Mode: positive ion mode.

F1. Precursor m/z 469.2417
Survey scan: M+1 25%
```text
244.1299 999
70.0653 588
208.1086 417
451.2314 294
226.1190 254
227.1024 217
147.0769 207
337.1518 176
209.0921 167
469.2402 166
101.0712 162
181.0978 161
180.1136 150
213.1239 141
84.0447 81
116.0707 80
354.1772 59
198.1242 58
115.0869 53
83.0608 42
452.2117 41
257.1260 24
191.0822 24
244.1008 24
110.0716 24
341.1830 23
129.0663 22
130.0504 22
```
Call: C20H33N6O7+; most likely C20H32N6O7 as [M+H]+. No structure assigned. Confidence 0.98. Retention time: 552 s. Collision energy 30.
Peak assignments: 70.0653 C4H8N+; 83.0608 C4H7N2+; 84.0447 C4H6NO+; 101.0712 C4H9N2O+; 115.0869 C5H11N2O+; 116.0707 C5H10NO2+; 147.0769 C5H11N2O3+; 180.1136 C9H14N3O+; 181.0978 C9H13N2O2+; 198.1242 C9H16N3O2+; 208.1086 C10H14N3O2+; 209.0921 C10H13N2O3+; 213.1239 C10H17N2O3+; 226.1190 C10H16N3O3+; 227.1024 C10H15N2O4+; 244.1299 C10H18N3O4+; 337.1518 C15H21N4O5+; 354.1772 C15H24N5O5+; 451.2314 C20H31N6O6+; 469.2402 C20H33N6O7+ precursor
Ranked candidates for C20H32N6O7 [M+H]+: NC(=O)CCC(N)C(=O)N1CCCC1C(=O)N1CCCC1C(=O)NC(CCC(N)=O)C(=O)O (in silico) (22%); not listed (78%)

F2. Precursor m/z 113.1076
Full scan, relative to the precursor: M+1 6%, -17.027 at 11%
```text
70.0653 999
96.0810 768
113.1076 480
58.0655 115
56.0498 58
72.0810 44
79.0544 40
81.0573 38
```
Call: C6H13N2+; most likely C6H12N2 as [M+H]+. No structure assigned. Confidence 0.96. Retention time: 554 s. Collision energy 30.
Peak assignments: 56.0498 C3H6N+; 58.0655 C3H8N+; 70.0653 C4H8N+; 72.0810 C4H10N+; 96.0810 C6H10N+; 113.1076 C6H13N2+ precursor

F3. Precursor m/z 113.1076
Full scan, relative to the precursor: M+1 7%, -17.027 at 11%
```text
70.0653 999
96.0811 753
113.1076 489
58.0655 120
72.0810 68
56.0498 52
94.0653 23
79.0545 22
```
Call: C6H13N2+; most likely C6H12N2 as [M+H]+. No structure assigned. Confidence 0.96. Retention time: 557 s. Collision energy 30.
Peak assignments: 56.0498 C3H6N+; 58.0655 C3H8N+; 70.0653 C4H8N+; 72.0810 C4H10N+; 96.0811 C6H10N+; 113.1076 C6H13N2+ precursor

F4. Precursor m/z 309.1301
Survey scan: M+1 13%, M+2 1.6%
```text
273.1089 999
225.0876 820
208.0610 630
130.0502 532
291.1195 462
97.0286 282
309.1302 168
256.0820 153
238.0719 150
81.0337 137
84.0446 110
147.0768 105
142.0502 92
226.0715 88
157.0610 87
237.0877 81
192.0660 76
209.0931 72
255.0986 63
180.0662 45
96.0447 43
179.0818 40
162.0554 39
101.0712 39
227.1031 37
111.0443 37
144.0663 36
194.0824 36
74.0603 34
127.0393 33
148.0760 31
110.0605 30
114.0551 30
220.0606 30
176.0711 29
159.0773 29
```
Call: C11H21N2O8+; most likely C11H20N2O8 as [M+H]+. No structure assigned. Class: Carboxylic acids and derivatives. Confidence 1.00. Retention time: 555 s. Collision energy 30.
Peak assignments: 81.0337 C5H5O+; 84.0446 C4H6NO+; 96.0447 C5H6NO+; 97.0286 C5H5O2+; 130.0502 C5H8NO3+; 142.0502 C6H8NO3+; 147.0768 C5H11N2O3+; 157.0610 C6H9N2O3+; 180.0662 C9H10NO3+; 192.0660 C10H10NO3+; 208.0610 C10H10NO4+; 209.0931 C10H13N2O3+; 225.0876 C10H13N2O4+; 226.0715 C10H12NO5+; 237.0877 C11H13N2O4+; 238.0719 C11H12NO5+; 255.0986 C11H15N2O5+; 256.0820 C11H14NO6+; 273.1089 C11H17N2O6+; 291.1195 C11H19N2O7+; 309.1302 C11H21N2O8+ precursor
Ranked candidates for C11H20N2O8 [M+H]+: NC(=O)CCC(NCC(=O)C(O)C(O)C(O)CO)C(=O)O (45%); NC(=O)CCC(NC(C=O)C(O)C(O)C(O)CO)C(=O)O (in silico) (3%); not listed (52%)

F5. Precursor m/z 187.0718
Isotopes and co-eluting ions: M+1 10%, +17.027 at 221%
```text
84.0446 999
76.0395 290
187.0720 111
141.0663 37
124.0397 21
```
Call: Ion formula C7H11N2O4+; adduct and structure open. Class: Carboxylic acids and derivatives. Confidence 1.00. Retention time: 557 s. Collision energy 30.
Peak assignments: 76.0395 C2H6NO2+; 84.0446 C4H6NO+; 187.0720 C7H11N2O4+ precursor

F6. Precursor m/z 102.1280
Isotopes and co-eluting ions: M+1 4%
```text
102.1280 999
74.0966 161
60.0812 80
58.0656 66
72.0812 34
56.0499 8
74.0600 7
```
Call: Ion formula C6H16N+; adduct and structure open. Class: Organonitrogen compounds. Confidence 1.00. Retention time: 557 s. Collision energy 30.
Peak assignments: 58.0656 C3H8N+; 60.0812 C3H10N+; 72.0812 C4H10N+; 74.0966 C4H12N+; 102.1280 C6H16N+ precursor

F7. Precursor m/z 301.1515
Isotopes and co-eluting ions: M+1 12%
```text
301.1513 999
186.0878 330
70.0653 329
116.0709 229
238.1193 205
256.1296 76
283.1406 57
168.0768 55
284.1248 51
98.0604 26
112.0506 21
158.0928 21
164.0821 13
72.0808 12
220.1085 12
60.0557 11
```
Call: C12H21N4O5+; most likely C12H20N4O5 as [M+H]+. No structure assigned. Class: Carboxylic acids and derivatives. Confidence 0.85. Retention time: 555 s. Collision energy 30.
Peak assignments: 70.0653 C4H8N+; 98.0604 C5H8NO+; 112.0506 C4H6N3O+; 116.0709 C5H10NO2+; 158.0928 C6H12N3O2+; 168.0768 C7H10N3O2+; 186.0878 C7H12N3O3+; 238.1193 C11H16N3O3+; 256.1296 C11H18N3O4+; 283.1406 C12H19N4O4+; 284.1248 C12H18N3O5+; 301.1513 C12H21N4O5+ precursor
Ranked candidates for C12H20N4O5 [M+H]+: NC(CCCN=C1NC(=O)C(CC=C(O)CO)N1)C(=O)O (in silico) (11%); not listed (89%)

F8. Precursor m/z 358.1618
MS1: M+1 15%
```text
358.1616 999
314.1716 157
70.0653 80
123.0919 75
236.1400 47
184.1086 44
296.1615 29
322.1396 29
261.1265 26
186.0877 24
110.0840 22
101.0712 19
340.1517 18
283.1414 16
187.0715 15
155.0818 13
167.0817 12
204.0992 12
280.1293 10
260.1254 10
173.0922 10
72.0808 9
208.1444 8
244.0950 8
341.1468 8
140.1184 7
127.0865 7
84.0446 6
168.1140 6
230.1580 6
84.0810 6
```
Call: Ion formula C15H24N3O7+; adduct and structure open. Confidence 0.95. Retention time: 553 s. Collision energy 30.
Peak assignments: 70.0653 C4H8N+; 72.0808 C4H10N+; 84.0446 C4H6NO+; 101.0712 C4H9N2O+; 123.0919 C7H11N2+; 127.0865 C6H11N2O+; 140.1184 C7H14N3+; 155.0818 C7H11N2O2+; 167.0817 C8H11N2O2+; 173.0922 C7H13N2O3+; 184.1086 C8H14N3O2+; 186.0877 C7H12N3O3+; 187.0715 C7H11N2O4+; 204.0992 C7H14N3O4+; 208.1444 C11H18N3O+; 236.1400 C12H18N3O2+; 260.1254 C10H18N3O5+; 280.1293 C13H18N3O4+; 283.1414 C14H21NO5+•; 296.1615 C14H22N3O4+; 314.1716 C14H24N3O5+; 322.1396 C15H20N3O5+; 340.1517 C15H22N3O6+; 358.1616 C15H24N3O7+ precursor

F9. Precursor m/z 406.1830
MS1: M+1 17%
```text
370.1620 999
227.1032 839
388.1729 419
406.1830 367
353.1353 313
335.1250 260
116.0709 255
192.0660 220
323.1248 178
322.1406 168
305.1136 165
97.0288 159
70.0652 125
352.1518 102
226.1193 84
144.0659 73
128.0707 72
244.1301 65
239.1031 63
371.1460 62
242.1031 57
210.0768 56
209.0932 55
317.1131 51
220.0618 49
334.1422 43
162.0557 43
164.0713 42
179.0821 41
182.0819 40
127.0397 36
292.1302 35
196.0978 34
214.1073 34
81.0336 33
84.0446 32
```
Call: C16H28N3O9+; most likely C16H27N3O9 as [M+H]+. No structure assigned. Class: Carboxylic acids and derivatives. Confidence 0.96. Retention time: 556 s. Collision energy 30.
Peak assignments: 70.0652 C4H8N+; 97.0288 C5H5O2+; 116.0709 C5H10NO2+; 128.0707 C6H10NO2+; 144.0659 C6H10NO3+; 162.0557 C9H8NO2+; 164.0713 C9H10NO2+; 179.0821 C9H11N2O2+; 182.0819 C9H12NO3+; 192.0660 C10H10NO3+; 209.0932 C10H13N2O3+; 210.0768 C10H12NO4+; 220.0618 C11H10NO4+; 226.1193 C10H16N3O3+; 227.1032 C10H15N2O4+; 239.1031 C11H15N2O4+; 242.1031 C11H16NO5+; 244.1301 C10H18N3O4+; 305.1136 C15H17N2O5+; 317.1131 C16H17N2O5+; 322.1406 C15H20N3O5+; 323.1248 C15H19N2O6+; 335.1250 C16H19N2O6+; 352.1518 C16H22N3O6+; 353.1353 C16H21N2O7+; 370.1620 C16H24N3O7+; 371.1460 C16H23N2O8+; 388.1729 C16H26N3O8+; 406.1830 C16H28N3O9+ precursor
Ranked candidates for C16H27N3O9 [M+H]+: NC(=O)CCC(NCC(=O)C(O)C(O)C(O)CO)C(=O)N1CCCC1C(=O)O (in silico) (17%); not listed (83%)

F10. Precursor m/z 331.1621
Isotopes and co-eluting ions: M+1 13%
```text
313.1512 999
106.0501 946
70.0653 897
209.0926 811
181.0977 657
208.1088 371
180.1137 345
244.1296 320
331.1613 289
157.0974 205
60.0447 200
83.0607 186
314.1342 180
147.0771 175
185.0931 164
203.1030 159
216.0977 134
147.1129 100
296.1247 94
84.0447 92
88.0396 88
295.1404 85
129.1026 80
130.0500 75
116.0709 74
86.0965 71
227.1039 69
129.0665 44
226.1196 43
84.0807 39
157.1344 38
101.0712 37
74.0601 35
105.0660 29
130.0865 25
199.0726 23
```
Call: Ion formula C13H23N4O6+; adduct and structure open. Class: Polypeptides. Confidence 1.00. Retention time: 552 s. Collision energy 30.
Peak assignments: 60.0447 C2H6NO+; 70.0653 C4H8N+; 83.0607 C4H7N2+; 84.0447 C4H6NO+; 86.0965 C5H12N+; 88.0396 C3H6NO2+; 106.0501 C3H8NO3+; 116.0709 C5H10NO2+; 129.0665 C5H9N2O2+; 129.1026 C6H13N2O+; 130.0500 C5H8NO3+; 147.0771 C5H11N2O3+; 147.1129 C6H15N2O2+; 157.0974 C7H13N2O2+; 180.1137 C9H14N3O+; 181.0977 C9H13N2O2+; 185.0931 C8H13N2O3+; 203.1030 C8H15N2O4+; 208.1088 C10H14N3O2+; 209.0926 C10H13N2O3+; 216.0977 C8H14N3O4+; 226.1196 C10H16N3O3+; 227.1039 C10H15N2O4+; 244.1296 C10H18N3O4+; 295.1404 C13H19N4O4+; 296.1247 C13H18N3O5+; 313.1512 C13H21N4O5+; 331.1613 C13H23N4O6+ precursor

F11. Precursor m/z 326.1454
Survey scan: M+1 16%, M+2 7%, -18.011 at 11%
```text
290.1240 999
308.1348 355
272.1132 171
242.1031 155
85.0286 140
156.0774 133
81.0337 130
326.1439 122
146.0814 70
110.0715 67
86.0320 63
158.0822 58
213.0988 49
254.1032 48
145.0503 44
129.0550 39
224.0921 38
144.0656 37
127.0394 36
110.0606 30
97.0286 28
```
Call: C12H24NO9+; most likely C12H23NO9 as [M+H]+. No structure assigned. Confidence 0.94. Retention time: 552 s. Collision energy 30.
Peak assignments: 81.0337 C5H5O+; 85.0286 C4H5O2+; 145.0503 C6H9O4+; 146.0814 C6H12NO3+; 158.0822 C7H12NO3+; 242.1031 C11H16NO5+; 254.1032 C12H16NO5+; 272.1132 C12H18NO6+; 290.1240 C12H20NO7+; 308.1348 C12H22NO8+; 326.1439 C12H24NO9+ precursor

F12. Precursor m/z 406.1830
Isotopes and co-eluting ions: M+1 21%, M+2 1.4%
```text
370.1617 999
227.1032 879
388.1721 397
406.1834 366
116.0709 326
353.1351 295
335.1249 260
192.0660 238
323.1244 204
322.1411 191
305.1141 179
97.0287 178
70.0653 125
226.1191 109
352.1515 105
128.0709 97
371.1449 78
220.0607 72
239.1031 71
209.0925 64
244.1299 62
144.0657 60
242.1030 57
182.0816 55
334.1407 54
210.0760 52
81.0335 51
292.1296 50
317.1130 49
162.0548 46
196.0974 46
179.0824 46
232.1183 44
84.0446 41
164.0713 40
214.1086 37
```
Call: C16H28N3O9+; most likely C16H27N3O9 as [M+H]+. No structure assigned. Class: Carboxylic acids and derivatives. Confidence 0.96. Retention time: 553 s. Collision energy 30.
Peak assignments: 70.0653 C4H8N+; 81.0335 C5H5O+; 84.0446 C4H6NO+; 97.0287 C5H5O2+; 116.0709 C5H10NO2+; 128.0709 C6H10NO2+; 144.0657 C6H10NO3+; 162.0548 C9H8NO2+; 164.0713 C9H10NO2+; 179.0824 C9H11N2O2+; 182.0816 C9H12NO3+; 192.0660 C10H10NO3+; 196.0974 C10H14NO3+; 209.0925 C10H13N2O3+; 210.0760 C10H12NO4+; 220.0607 C11H10NO4+; 226.1191 C10H16N3O3+; 227.1032 C10H15N2O4+; 232.1183 C10H18NO5+; 239.1031 C11H15N2O4+; 242.1030 C11H16NO5+; 244.1299 C10H18N3O4+; 292.1296 C14H18N3O4+; 305.1141 C15H17N2O5+; 317.1130 C16H17N2O5+; 322.1411 C15H20N3O5+; 323.1244 C15H19N2O6+; 334.1407 C16H20N3O5+; 335.1249 C16H19N2O6+; 352.1515 C16H22N3O6+; 353.1351 C16H21N2O7+; 370.1617 C16H24N3O7+; 371.1449 C16H23N2O8+; 388.1721 C16H26N3O8+; 406.1834 C16H28N3O9+ precursor
Ranked candidates for C16H27N3O9 [M+H]+: NC(=O)CCC(NCC(=O)C(O)C(O)C(O)CO)C(=O)N1CCCC1C(=O)O (in silico) (17%); not listed (83%)

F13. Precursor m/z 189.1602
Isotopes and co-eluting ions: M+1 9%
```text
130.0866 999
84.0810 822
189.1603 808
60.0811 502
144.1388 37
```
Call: Ion formula C9H21N2O2+; adduct and structure open. Class: Carboxylic acids and derivatives. Confidence 1.00. Retention time: 560 s. Collision energy 30.
Peak assignments: 60.0811 C3H10N+; 84.0810 C5H10N+; 130.0866 C6H12NO2+; 189.1603 C9H21N2O2+ precursor

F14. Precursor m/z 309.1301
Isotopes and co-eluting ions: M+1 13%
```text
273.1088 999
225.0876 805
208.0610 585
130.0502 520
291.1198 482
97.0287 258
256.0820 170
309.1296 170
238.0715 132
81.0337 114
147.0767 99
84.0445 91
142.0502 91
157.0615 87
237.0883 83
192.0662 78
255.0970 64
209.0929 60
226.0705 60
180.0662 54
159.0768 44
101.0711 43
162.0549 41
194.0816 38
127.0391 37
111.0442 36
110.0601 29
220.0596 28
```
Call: C11H21N2O8+; most likely C11H20N2O8 as [M+H]+. No structure assigned. Class: Carboxylic acids and derivatives. Confidence 1.00. Retention time: 551 s. Collision energy 30.
Peak assignments: 81.0337 C5H5O+; 84.0445 C4H6NO+; 97.0287 C5H5O2+; 101.0711 C4H9N2O+; 130.0502 C5H8NO3+; 142.0502 C6H8NO3+; 147.0767 C5H11N2O3+; 157.0615 C6H9N2O3+; 159.0768 C6H11N2O3+; 162.0549 C9H8NO2+; 180.0662 C9H10NO3+; 192.0662 C10H10NO3+; 208.0610 C10H10NO4+; 209.0929 C10H13N2O3+; 225.0876 C10H13N2O4+; 237.0883 C11H13N2O4+; 238.0715 C11H12NO5+; 256.0820 C11H14NO6+; 273.1088 C11H17N2O6+; 291.1198 C11H19N2O7+; 309.1296 C11H21N2O8+ precursor
Ranked candidates for C11H20N2O8 [M+H]+: NC(=O)CCC(NCC(=O)C(O)C(O)C(O)CO)C(=O)O (45%); NC(=O)CCC(NC(C=O)C(O)C(O)C(O)CO)C(=O)O (in silico) (3%); not listed (52%)

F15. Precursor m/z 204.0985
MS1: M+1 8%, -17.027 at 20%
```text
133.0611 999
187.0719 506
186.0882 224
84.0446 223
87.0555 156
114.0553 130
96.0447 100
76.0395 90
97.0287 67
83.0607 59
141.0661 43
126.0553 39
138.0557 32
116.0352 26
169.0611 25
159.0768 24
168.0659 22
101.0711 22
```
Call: C7H14N3O4+; most likely C7H13N3O4 as [M+H]+. No structure assigned. Class: Carboxylic acids and derivatives. Confidence 0.98. Retention time: 560 s. Collision energy 30.
Peak assignments: 76.0395 C2H6NO2+; 83.0607 C4H7N2+; 84.0446 C4H6NO+; 87.0555 C3H7N2O+; 96.0447 C5H6NO+; 97.0287 C5H5O2+; 114.0553 C5H8NO2+; 133.0611 C4H9N2O3+; 141.0661 C6H9N2O2+; 186.0882 C7H12N3O3+; 187.0719 C7H11N2O4+
Ranked candidates for C7H13N3O4 [M+H]+: ala-asn, CC(N)C(=O)NC(CC(N)=O)C(=O)O (13%); not listed (87%)

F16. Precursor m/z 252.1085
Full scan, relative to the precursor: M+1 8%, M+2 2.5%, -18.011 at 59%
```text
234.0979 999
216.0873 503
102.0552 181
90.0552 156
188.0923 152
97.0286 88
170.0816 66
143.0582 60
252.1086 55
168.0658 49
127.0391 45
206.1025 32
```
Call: Ion formula C9H18NO7+; adduct and structure open. Confidence 1.00. Retention time: 551 s. Collision energy 30.
Peak assignments: 90.0552 C3H8NO2+; 97.0286 C5H5O2+; 102.0552 C4H8NO2+; 127.0391 C6H7O3+; 168.0658 C8H10NO3+; 170.0816 C8H12NO3+; 188.0923 C8H14NO4+; 216.0873 C9H14NO5+; 234.0979 C9H16NO6+; 252.1086 C9H18NO7+ precursor

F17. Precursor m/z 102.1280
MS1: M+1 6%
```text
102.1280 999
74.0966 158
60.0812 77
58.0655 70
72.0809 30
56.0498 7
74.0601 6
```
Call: Ion formula C6H16N+; adduct and structure open. Class: Organonitrogen compounds. Confidence 1.00. Retention time: 553 s. Collision energy 30.
Peak assignments: 58.0655 C3H8N+; 60.0812 C3H10N+; 72.0809 C4H10N+; 74.0966 C4H12N+; 102.1280 C6H16N+ precursor

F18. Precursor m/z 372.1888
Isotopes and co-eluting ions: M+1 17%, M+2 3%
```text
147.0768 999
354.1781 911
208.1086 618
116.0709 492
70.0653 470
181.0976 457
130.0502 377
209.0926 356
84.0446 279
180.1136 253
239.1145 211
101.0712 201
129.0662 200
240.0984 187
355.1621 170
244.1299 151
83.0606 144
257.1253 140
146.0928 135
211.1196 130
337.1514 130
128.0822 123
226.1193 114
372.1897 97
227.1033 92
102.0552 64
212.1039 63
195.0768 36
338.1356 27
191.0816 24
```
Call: C15H26N5O6+; most likely C15H25N5O6 as [M+H]+. No structure assigned. Confidence 1.00. Retention time: 553 s. Collision energy 30.
Peak assignments: 70.0653 C4H8N+; 83.0606 C4H7N2+; 84.0446 C4H6NO+; 101.0712 C4H9N2O+; 102.0552 C4H8NO2+; 116.0709 C5H10NO2+; 128.0822 C5H10N3O+; 129.0662 C5H9N2O2+; 130.0502 C5H8NO3+; 146.0928 C5H12N3O2+; 147.0768 C5H11N2O3+; 180.1136 C9H14N3O+; 181.0976 C9H13N2O2+; 208.1086 C10H14N3O2+; 209.0926 C10H13N2O3+; 211.1196 C9H15N4O2+; 212.1039 C9H14N3O3+; 226.1193 C10H16N3O3+; 227.1033 C10H15N2O4+; 239.1145 C10H15N4O3+; 240.0984 C10H14N3O4+; 244.1299 C10H18N3O4+; 257.1253 C10H17N4O4+; 337.1514 C15H21N4O5+; 354.1781 C15H24N5O5+; 355.1621 C15H23N4O6+; 372.1897 C15H26N5O6+ precursor
Ranked candidates for C15H25N5O6 [M+H]+: Gln-Gln-Pro, NC(=O)CCC(N)C(=O)NC(CCC(N)=O)C(=O)N1CCCC1C(=O)O (14%); Gln-Pro-Gln, NC(=O)CCC(N)C(=O)N1CCCC1C(=O)NC(CCC(N)=O)C(=O)O (4%); not listed (82%)

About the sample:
Source: Homo sapiens
Mass spectrometer: Thermo Q Exactive Plus Orbitrap
Time: time point 13
Material: jejunum lumen supernatant
Method: HILIC, positive mode
Sample: factor: Time point 13
Data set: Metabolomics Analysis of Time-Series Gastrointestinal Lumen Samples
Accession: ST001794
